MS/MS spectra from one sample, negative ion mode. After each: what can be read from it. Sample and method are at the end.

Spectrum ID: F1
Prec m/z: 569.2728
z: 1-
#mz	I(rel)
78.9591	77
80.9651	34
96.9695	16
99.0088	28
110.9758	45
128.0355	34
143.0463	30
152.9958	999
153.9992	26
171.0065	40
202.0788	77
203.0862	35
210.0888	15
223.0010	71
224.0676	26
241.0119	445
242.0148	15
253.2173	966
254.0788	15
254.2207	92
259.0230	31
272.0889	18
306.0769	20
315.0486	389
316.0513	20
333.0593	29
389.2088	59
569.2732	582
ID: Lipid: LPI 16:1 (C25H47O12P, [M-H]-). tR 3.6 min. Energy setting: 30.
Annotated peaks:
  569.2732 = precursor
  389.2088 = C19H34O6P-
  315.0486 = C9H16O10P-
  253.2173 = C16H29O2-
  241.0119 = C6H10O8P-
  223.0010 = C6H8O7P-
  152.9958 = C3H6O5P-
  78.9591 = O3P-

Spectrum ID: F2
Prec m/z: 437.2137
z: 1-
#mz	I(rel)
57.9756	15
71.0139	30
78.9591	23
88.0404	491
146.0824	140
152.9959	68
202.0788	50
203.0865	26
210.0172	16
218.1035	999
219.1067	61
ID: Ion formula C18H33N2O10-; adduct and structure open. Class: Organooxygen compounds. tR 3.6 min. Energy setting: 30.
Annotated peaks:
  218.1035 = C9H16NO5-
  146.0824 = C6H12NO3-
  88.0404 = C3H6NO2-

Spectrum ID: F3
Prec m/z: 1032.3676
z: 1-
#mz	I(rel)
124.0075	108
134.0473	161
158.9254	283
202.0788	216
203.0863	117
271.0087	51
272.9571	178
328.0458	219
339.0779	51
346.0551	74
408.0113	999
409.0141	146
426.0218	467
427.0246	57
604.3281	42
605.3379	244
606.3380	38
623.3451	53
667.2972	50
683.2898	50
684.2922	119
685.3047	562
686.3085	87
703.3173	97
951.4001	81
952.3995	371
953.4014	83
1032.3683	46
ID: Ion formula C39H69N7O17P3S-; adduct and structure open. Class: Fatty Acyls. tR 4.1 min. Energy setting: 30.
Annotated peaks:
  1032.3683 = precursor
  952.3995 = C39H68N7O14P2S- (loss of HPO3)
  134.0473 = C5H4N5-

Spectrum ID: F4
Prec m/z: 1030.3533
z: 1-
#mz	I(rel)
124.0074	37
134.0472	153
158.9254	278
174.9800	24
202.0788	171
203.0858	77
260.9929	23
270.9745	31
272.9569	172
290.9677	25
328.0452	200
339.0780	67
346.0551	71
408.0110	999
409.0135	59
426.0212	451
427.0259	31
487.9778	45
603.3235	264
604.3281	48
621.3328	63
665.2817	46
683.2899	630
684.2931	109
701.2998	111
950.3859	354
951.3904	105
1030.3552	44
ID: Ion formula C39H67N7O17P3S-; adduct and structure open. Class: Fatty Acyls. tR 4.1 min. Energy setting: 30.
Annotated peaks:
  1030.3552 = precursor
  950.3859 = C39H66N7O14P2S- (loss of HPO3)
  134.0472 = C5H4N5-

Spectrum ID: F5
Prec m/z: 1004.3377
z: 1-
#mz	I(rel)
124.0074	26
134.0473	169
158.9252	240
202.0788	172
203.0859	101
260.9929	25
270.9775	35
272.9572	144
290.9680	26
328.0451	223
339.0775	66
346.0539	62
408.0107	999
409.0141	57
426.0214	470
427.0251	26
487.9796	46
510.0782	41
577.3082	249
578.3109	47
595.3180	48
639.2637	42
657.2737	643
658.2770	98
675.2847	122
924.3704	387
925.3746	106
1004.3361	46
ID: Ion formula C37H65N7O17P3S-; adduct and structure open. tR 4.1 min. Energy setting: 30.
Annotated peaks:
  1004.3361 = precursor
  924.3704 = C37H64N7O14P2S- (loss of HPO3)
  134.0473 = C5H4N5-

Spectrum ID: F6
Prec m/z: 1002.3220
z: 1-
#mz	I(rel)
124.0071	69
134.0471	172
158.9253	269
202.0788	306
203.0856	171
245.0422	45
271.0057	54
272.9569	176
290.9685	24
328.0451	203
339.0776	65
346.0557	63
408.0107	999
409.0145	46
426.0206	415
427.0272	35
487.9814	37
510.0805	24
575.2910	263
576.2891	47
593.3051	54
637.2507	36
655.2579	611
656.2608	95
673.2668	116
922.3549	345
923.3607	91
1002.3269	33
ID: Ion formula C37H63N7O17P3S-; adduct and structure open. Class: Fatty Acyls. tR 4.2 min. Energy setting: 30.
Annotated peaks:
  1002.3269 = precursor
  922.3549 = C37H62N7O14P2S- (loss of HPO3)
  134.0471 = C5H4N5-

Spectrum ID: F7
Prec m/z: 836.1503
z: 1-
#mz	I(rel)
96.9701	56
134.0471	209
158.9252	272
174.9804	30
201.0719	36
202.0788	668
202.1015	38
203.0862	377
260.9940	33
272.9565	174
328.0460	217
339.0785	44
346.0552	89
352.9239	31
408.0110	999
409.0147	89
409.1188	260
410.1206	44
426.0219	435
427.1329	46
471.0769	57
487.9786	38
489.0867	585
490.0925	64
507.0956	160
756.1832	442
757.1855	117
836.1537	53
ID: Ion formula C25H41N7O17P3S-; adduct and structure open. Class: Fatty Acyls. tR 4.7 min. Energy setting: 30.
Annotated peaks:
  836.1537 = precursor
  756.1832 = C25H40N7O14P2S- (loss of HPO3)
  134.0471 = C5H4N5-
  96.9701 = H2O4P-

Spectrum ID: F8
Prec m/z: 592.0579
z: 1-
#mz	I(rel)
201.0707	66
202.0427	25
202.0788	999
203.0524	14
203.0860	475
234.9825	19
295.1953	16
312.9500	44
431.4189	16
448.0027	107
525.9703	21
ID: C16H24N3O17P2- fits the precursor and fragments; [M-H]- of C16H25N3O17P2. Structure not assigned. tR 4.8 min. Energy setting: 30.

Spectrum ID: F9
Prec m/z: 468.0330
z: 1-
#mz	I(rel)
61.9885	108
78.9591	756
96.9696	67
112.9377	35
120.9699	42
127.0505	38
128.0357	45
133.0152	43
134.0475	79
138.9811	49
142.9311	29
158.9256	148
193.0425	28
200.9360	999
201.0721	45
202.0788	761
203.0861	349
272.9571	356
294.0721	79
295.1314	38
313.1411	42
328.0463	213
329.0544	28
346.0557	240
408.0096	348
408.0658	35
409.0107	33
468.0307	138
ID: Ion formula C12H16N5O11P2-; adduct and structure open. Class: Purine nucleotides. tR 4.9 min. Energy setting: 30.
Annotated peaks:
  468.0307 = precursor
  346.0557 = C10H13N5O7P-
  272.9571 = C5H7O9P2-
  200.9360 = C2H3O7P2-
  134.0475 = C5H4N5-
  128.0357 = C5H6NO3-
  120.9699 = C2H2O4P-
  96.9696 = H2O4P-
  78.9591 = O3P-

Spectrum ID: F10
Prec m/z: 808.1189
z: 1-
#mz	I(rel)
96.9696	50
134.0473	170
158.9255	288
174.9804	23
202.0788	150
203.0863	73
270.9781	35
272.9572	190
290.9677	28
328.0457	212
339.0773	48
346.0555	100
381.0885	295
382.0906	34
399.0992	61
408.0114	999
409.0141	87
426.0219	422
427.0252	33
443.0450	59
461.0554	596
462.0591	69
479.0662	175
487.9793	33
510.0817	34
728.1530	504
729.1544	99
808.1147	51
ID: Level 2: Acetyl-CoA | C23H38N7O17P3S | [M-H]- | CC(=O)SCCNC(=O)CCNC(=O)C(O)C(C)(C)COP(=O)(O)OP(=O)(O)OCC1OC(n2cnc3c(N)ncnc32)C(O)C1OP(=O)(O)O. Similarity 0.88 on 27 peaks. tR 5.0 min. Energy setting: 30.
Annotated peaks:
  808.1147 = precursor
  728.1530 = C23H36N7O14P2S- (loss of HPO3)
  174.9804 = C5H4O5P-
  134.0473 = C5H4N5- deprotonated adenine
  96.9696 = H2O4P- dihydrogen phosphate

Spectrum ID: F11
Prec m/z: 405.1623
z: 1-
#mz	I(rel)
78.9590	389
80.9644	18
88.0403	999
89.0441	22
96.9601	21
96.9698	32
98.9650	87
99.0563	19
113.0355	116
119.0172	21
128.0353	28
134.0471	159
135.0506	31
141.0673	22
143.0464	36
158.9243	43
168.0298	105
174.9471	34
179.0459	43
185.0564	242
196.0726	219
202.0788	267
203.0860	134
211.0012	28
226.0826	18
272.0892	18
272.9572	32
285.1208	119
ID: Ion formula C15H25N4O9-; adduct and structure open. tR 5.0 min. Energy setting: 30.
Annotated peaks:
  285.1208 = C11H17N4O5-
  196.0726 = C8H10N3O3-
  185.0564 = C7H9N2O4-
  179.0459 = C8H7N2O3-
  168.0298 = C7H6NO4-
  113.0355 = C4H5N2O2-
  88.0403 = C3H6NO2-

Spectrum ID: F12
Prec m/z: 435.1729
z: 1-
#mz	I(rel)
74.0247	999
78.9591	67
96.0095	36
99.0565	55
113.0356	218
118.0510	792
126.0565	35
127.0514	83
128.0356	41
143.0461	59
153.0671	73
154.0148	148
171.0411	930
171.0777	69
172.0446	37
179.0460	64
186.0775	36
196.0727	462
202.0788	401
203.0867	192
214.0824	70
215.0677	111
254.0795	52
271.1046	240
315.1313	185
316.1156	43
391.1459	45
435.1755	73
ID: C16H27N4O10-; most likely C16H28N4O10 as [M-H]-. No structure assigned. tR 5.1 min. Energy setting: 30.
Structure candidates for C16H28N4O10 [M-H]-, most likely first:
  CC(=O)NC1C(NC(=O)CC(N)C(=O)NC(C(=O)O)C(C)O)OC(CO)C(O)C1O (in silico), p=0.11
  none of these, p=0.89
Annotated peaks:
  435.1755 = precursor
  391.1459 = C14H23N4O9- (loss of C2H4O)
  316.1156 = C12H18N3O7-
  315.1313 = C12H19N4O6-
  271.1046 = C10H15N4O5-
  215.0677 = C8H11N2O5-
  214.0824 = C8H12N3O4-
  196.0727 = C8H10N3O3-
  179.0460 = C8H7N2O3-
  171.0777 = C7H11N2O3-
  171.0411 = C6H7N2O4-
  154.0148 = C6H4NO4-
  153.0671 = C7H9N2O2-
  143.0461 = C5H7N2O3-
  128.0356 = C5H6NO3-
  127.0514 = C5H7N2O2-
  118.0510 = C4H8NO3-
  113.0356 = C4H5N2O2-
  99.0565 = C4H7N2O-
  74.0247 = C2H4NO2-

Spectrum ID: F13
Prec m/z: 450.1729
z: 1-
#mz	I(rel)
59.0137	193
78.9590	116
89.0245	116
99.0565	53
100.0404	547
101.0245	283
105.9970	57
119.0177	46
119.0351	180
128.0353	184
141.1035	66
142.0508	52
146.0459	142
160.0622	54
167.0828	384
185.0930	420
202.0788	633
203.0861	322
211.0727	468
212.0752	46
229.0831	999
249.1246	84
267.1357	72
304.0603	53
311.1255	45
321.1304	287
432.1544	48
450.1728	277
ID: C17H28N3O11-; most likely C17H29N3O11 as [M-H]-. No structure assigned. tR 5.1 min. Energy setting: 30.
Structure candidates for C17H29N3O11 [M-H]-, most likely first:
  CC(=O)NC1C(OC(C)C(N)C(=O)NC(CCC(=O)O)C(=O)O)OC(CO)C(O)C1O (in silico), p=0.12
  none of these, p=0.88
Annotated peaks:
  450.1728 = precursor
  321.1304 = C12H21N2O8-
  311.1255 = C14H19N2O6-
  267.1357 = C13H19N2O4-
  249.1246 = C13H17N2O3-
  229.0831 = C9H13N2O5-
  211.0727 = C9H11N2O4-
  185.0930 = C8H13N2O3-
  167.0828 = C8H11N2O2-
  160.0622 = C6H10NO4-
  146.0459 = C5H8NO4-
  142.0508 = C6H8NO3-
  141.1035 = C7H13N2O-
  128.0353 = C5H6NO3-
  119.0351 = C4H7O4-
  101.0245 = C4H5O3-
  100.0404 = C4H6NO2-
  99.0565 = C4H7N2O-
  89.0245 = C3H5O3-
  59.0137 = C2H3O2-

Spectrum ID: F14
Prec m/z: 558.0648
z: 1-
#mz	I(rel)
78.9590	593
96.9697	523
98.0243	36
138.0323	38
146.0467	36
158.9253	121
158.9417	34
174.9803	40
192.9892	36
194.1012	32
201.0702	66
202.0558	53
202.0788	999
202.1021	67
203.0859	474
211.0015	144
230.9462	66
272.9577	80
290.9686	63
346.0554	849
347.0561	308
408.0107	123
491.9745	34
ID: [M-H]- of C15H23N5O14P2: Adenosine 5'-diphosphoribose, Nc1ncnc2c1ncn2C1OC(COP(=O)(O)OP(=O)(O)OCC2OC(O)C(O)C2O)C(O)C1O, or an isomer much like it. tR 5.1 min. Energy setting: 30.
Structure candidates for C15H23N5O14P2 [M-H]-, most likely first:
  Adenosine 5'-diphosphoribose, Nc1ncnc2c1ncn2C1OC(COP(=O)(O)OP(=O)(O)OCC2OC(O)C(O)C2O)C(O)C1O, p=0.28
  none of these, p=0.72
Annotated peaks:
  230.9462 = C3H5O8P2-
  211.0015 = C5H8O7P-
  96.9697 = H2O4P-
  78.9590 = O3P-

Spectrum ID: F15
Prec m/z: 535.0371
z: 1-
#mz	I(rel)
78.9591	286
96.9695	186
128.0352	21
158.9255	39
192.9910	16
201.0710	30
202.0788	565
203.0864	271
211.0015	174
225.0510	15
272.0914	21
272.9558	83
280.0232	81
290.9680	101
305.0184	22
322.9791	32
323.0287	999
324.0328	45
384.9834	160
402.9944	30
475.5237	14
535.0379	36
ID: C14H21N2O16P2-; most likely C14H22N2O16P2 as [M-H]-. No structure assigned. Class: Pyrimidine nucleotides. tR 5.2 min. Energy setting: 30.
Structure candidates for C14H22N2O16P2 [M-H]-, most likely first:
  UDP-xylose, O=c1nc(O)ccn1C1OC(COP(=O)(O)OP(=O)(O)OC2OCC(O)C(O)C2O)C(O)C1O, p=0.29
  O=c1ccn(C2OC(COP(=O)(O)OP(=O)(O)OC3OC(CO)C(O)C3O)C(O)C2O)c(=O)[nH]1, p=0.22
  Uridine 5'-(alpha-apio-furanosyl pyrophosphate), O=c1ccn(C2OC(COP(=O)(O)OP(=O)(O)OC3OCC(O)(CO)C3O)C(O)C2O)c(=O)[nH]1, p=0.06
  O=c1ccn(C2OC(COP(=O)(O)OP(=O)(O)OCC3OC(O)C(O)C3O)C(O)C2O)c(=O)[nH]1, p=0.05
  none of these, p=0.38
Annotated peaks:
  535.0379 = precursor
  384.9834 = C9H11N2O11P2-
  323.0287 = C9H12N2O9P-
  290.9680 = C5H9O10P2-
  280.0232 = C8H11NO8P-
  211.0015 = C5H8O7P-
  96.9695 = H2O4P-
  78.9591 = O3P-

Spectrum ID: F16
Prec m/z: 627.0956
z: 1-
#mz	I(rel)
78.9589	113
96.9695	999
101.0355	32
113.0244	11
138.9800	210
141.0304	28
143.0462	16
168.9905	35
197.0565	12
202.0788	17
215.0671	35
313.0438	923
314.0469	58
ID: Ion formula C16H29N4O18P2-; adduct and structure open. tR 5.3 min. Energy setting: 30.
Annotated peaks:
  138.9800 = C2H4O5P-
  96.9695 = H2O4P-
  78.9589 = O3P-

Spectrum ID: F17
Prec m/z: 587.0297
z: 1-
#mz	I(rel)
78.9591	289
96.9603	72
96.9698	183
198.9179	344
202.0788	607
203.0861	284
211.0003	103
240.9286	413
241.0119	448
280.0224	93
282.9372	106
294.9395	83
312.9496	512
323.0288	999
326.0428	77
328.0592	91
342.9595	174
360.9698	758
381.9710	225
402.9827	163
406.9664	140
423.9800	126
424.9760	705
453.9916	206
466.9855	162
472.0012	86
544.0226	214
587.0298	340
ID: C15H22N2NaO17P2-; most likely C15H24N2O17P2 as [M+Na-2H]-. No structure assigned. This ion alone may not settle the call. tR 5.3 min. Energy setting: 30.
Annotated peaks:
  587.0298 = precursor
  544.0226 = C14H21NNaO16P2- (loss of HNCO)
  472.0012 = C11H17NNaO14P2-
  453.9916 = C11H15NNaO13P2-
  406.9664 = C9H10N2NaO11P2-
  381.9710 = C8H11NNaO11P2-
  328.0592 = C13H15NO7P-
  326.0428 = C13H13NO7P-
  240.9286 = C2H4NaO8P2-
  96.9698 = H2O4P-
  78.9591 = O3P-

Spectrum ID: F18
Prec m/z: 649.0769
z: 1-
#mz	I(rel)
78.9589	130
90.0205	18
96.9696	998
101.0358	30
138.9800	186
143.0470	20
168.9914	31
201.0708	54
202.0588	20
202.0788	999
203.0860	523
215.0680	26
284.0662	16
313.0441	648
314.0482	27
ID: Ion formula C16H28N4NaO18P2-; adduct and structure open. This ion alone may not settle the call. tR 5.4 min. Energy setting: 30.
Annotated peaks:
  96.9696 = H2O4P-
  78.9589 = O3P-

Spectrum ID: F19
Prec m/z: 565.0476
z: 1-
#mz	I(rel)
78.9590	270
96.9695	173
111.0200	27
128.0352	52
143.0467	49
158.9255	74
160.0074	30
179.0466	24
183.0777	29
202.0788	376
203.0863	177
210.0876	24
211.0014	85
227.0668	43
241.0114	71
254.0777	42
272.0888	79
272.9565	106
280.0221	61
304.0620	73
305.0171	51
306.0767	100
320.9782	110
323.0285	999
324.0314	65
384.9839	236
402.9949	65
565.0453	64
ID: Level 3: C15H24N2O17P2 | [M-H]- | Uridine diphosphate glucose or isomer | O=c1ccn(C2OC(COP(=O)(O)OP(=O)(O)OC3OC(CO)C(O)C(O)C3O)C(O)C2O)c(=O)[nH]1. Compound class: Nucleosides, nucleotides, and analogues > Pyrimidine nucleotides. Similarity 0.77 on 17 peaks. tR 5.4 min. Energy setting: 30.
Annotated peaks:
  565.0453 = precursor
  402.9949 = C9H13N2O12P2-
  384.9839 = C9H11N2O11P2-
  323.0285 = C9H12N2O9P-
  320.9782 = C6H11O11P2-
  305.0171 = C9H10N2O8P-
  280.0221 = C8H11NO8P-
  241.0114 = C6H10O8P-
  211.0014 = C5H8O7P-
  111.0200 = C4H3N2O2-
  96.9695 = H2O4P-
  78.9590 = O3P-

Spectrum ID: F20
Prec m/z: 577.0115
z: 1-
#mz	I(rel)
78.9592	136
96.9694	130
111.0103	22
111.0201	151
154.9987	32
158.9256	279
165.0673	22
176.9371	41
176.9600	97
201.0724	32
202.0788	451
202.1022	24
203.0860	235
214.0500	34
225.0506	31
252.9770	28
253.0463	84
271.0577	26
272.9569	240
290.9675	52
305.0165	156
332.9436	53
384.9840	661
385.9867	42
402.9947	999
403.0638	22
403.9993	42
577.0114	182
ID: C15H19N2O18P2-; most likely C15H20N2O18P2 as [M-H]-. No structure assigned. Class: Pyrimidine nucleotides. tR 5.5 min. Energy setting: 30.
Structure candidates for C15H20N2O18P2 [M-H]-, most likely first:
  O=C(O)C1OC(OP(=O)(O)OP(=O)(O)OCC2OC(n3ccc(=O)[nH]c3=O)C(O)C2O)C(O)C(O)C1=O (in silico), p=0.15
  none of these, p=0.85
Annotated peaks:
  577.0114 = precursor
  402.9947 = C9H13N2O12P2-
  290.9675 = C5H9O10P2-
  272.9569 = C5H7O9P2-
  253.0463 = C10H9N2O6-
  176.9600 = C4H2O6P-
  111.0201 = C4H3N2O2-
  96.9694 = H2O4P-
  78.9592 = O3P-

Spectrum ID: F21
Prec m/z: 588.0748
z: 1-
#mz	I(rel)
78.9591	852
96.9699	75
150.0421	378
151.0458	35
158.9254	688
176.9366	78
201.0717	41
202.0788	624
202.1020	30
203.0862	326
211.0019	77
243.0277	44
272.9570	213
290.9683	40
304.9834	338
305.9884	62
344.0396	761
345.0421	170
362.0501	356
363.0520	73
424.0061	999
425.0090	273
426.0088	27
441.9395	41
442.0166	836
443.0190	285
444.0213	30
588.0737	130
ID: C16H25N5O15P2, [M-H]-: GDP-L-fucose or an isomer (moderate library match). CC1OC(OP(=O)(O)OP(=O)(O)OCC2OC(n3cnc4c(=O)nc(N)[nH]c43)C(O)C2O)C(O)C(O)C1O. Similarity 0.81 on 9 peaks. tR 5.5 min. Energy setting: 30.
Annotated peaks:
  588.0737 = precursor
  442.0166 = C10H14N5O11P2-
  272.9570 = C5H7O9P2-
  150.0421 = C5H4N5O-
  78.9591 = O3P-

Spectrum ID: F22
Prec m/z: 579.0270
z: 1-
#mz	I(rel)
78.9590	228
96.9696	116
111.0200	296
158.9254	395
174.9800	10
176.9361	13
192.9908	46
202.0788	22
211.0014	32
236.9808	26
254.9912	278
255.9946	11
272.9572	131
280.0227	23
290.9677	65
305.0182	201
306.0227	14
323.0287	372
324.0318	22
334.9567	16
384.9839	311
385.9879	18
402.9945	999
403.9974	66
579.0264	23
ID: [M-H]-, C15H22N2O18P2, O=C(O)C1OC(OP(=O)(O)OP(=O)(O)OCC2OC(n3ccc(=O)[nH]c3=O)C(O)C2O)C(O)C(O)C1O, Uridine 5'-diphosphoglucuronic acid [level 2] A positional isomer or stereoisomer could give the same spectrum. Compound class: Pyrimidine nucleotides. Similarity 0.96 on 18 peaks. tR 5.7 min. Energy setting: 30.
Annotated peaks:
  579.0264 = precursor
  402.9945 = C9H13N2O12P2-
  323.0287 = C9H12N2O9P-
  305.0182 = C9H10N2O8P-
  290.9677 = C5H9O10P2-
  280.0227 = C8H11NO8P-
  254.9912 = C6H8O9P-
  236.9808 = C6H6O8P-
  211.0014 = C5H8O7P-
  192.9908 = C5H6O6P-
  174.9800 = C5H4O5P-
  111.0200 = C4H3N2O2-
  96.9696 = H2O4P-
  78.9590 = O3P-

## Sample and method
Mass spectrometer: Thermo Orbitrap Exploris 120
Run details: run type: pooled QC; material: Tumor cells; chromatography: HILIC; ACQUITY UPLC BEH Amide (150 x 2.1 mm, 1.7 μm)
Data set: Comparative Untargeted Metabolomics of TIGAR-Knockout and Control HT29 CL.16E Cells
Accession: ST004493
